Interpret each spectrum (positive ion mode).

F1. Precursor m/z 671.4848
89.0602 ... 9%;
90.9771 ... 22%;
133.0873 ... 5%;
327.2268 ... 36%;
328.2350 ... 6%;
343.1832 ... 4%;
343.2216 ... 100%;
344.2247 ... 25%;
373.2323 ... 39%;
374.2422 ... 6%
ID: No confident match or formula. tR 340 s.

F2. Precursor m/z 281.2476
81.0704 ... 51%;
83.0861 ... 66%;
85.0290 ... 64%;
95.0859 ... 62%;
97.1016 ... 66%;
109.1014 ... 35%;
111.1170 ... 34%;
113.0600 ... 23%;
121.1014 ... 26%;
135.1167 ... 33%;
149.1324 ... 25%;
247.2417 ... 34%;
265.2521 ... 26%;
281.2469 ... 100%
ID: The ion is C18H33O2+. Confidence 1.00. tR 344 s.
Peaks: 81.0704: C6H9+; 83.0861: C6H11+; 85.0290: C4H5O2+; 95.0859: C7H11+; 97.1016: C7H13+; 109.1014: C8H13+; 111.1170: C8H15+; 113.0600: C6H9O2+; 121.1014: C9H13+; 135.1167: C10H15+; 149.1324: C11H17+; 281.2469: C18H33O2+ precursor

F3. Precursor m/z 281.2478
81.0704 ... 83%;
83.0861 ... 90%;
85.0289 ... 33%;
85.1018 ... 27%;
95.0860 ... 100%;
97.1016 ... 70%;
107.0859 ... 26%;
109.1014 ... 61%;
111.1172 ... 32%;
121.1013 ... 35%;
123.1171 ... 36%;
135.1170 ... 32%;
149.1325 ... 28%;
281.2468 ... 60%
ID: The ion is C18H33O2+. Confidence 1.00. tR 350 s.
Peaks: 81.0704: C6H9+; 83.0861: C6H11+; 85.0289: C4H5O2+; 85.1018: C6H13+; 95.0860: C7H11+; 97.1016: C7H13+; 107.0859: C8H11+; 109.1014: C8H13+; 111.1172: C8H15+; 121.1013: C9H13+; 123.1171: C9H15+; 135.1170: C10H15+; 149.1325: C11H17+; 281.2468: C18H33O2+ precursor

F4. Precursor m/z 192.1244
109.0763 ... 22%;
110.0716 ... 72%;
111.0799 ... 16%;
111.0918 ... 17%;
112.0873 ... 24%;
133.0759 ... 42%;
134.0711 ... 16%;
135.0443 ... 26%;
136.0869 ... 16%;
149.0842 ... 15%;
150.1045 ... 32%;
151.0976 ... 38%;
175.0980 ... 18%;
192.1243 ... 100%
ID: The ion is C9H14N5+. Confidence 1.00. tR 346 s.
Peaks: 109.0763: C6H9N2+ (C3H5N3 lost); 110.0716: C5H8N3+ (C4H6N2 lost); 111.0918: C6H11N2+ (C3H3N3 lost); 112.0873: C5H10N3+ (C4H4N2 lost); 133.0759: C8H9N2+ (CH5N3 lost); 134.0711: C7H8N3+ (C2H6N2 lost); 136.0869: C7H10N3+ (C2H4N2 lost); 151.0976: C7H11N4+ (C2H3N lost); 175.0980: C9H11N4+ (NH3 lost); 192.1243: C9H14N5+ precursor

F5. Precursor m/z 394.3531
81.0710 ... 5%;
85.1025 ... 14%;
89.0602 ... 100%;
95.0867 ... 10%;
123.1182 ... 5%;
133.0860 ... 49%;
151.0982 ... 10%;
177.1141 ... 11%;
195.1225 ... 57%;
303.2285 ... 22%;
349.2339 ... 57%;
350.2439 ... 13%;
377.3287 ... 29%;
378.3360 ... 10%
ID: Ion C21H48NO5+, likely [M+NH4]+ of C21H44O5; structure open. Likely class: Organooxygen compounds. Confidence 0.93. tR 343 s.
Ranked candidates for C21H44O5 [M+NH4]+: 2-[2-[2-(2-tridecoxyethoxy)ethoxy]ethoxy]ethanol, CCCCCCCCCCCCCOCCOCCOCCOCCO 21%; not listed 79%
Peaks: 81.0710: C6H9+; 95.0867: C7H11+; 123.1182: C9H15+; 195.1225: C8H19O5+; 377.3287: C21H45O5+ (NH3 lost)

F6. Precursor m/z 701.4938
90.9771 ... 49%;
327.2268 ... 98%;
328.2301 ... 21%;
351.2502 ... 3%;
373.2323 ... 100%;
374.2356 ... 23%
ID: Not annotated. tR 340 s.

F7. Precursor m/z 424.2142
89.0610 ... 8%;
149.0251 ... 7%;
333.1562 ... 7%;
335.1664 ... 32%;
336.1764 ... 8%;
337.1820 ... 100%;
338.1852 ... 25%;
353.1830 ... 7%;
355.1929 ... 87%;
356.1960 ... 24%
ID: No annotation. tR 340 s.

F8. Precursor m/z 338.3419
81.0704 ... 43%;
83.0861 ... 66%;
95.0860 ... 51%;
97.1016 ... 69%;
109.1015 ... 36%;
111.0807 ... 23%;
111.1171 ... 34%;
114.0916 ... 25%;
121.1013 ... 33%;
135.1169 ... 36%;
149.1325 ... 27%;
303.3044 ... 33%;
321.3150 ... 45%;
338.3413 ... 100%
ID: The ion is C22H44NO+. Likely class: Fatty Acyls. Confidence 1.00. tR 350 s.
Peaks: 81.0704: C6H9+; 83.0861: C6H11+; 95.0860: C7H11+; 97.1016: C7H13+; 109.1015: C8H13+; 111.0807: C7H11O+; 111.1171: C8H15+; 114.0916: C6H12NO+; 121.1013: C9H13+; 135.1169: C10H15+; 149.1325: C11H17+; 303.3044: C22H39+ (H2O + NH3 lost); 321.3150: C22H41O+ (NH3 lost); 338.3413: C22H44NO+ precursor

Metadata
Acquired on: Orbitrap (Q-Exactive)
Study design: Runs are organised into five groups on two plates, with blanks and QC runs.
Run type: blank
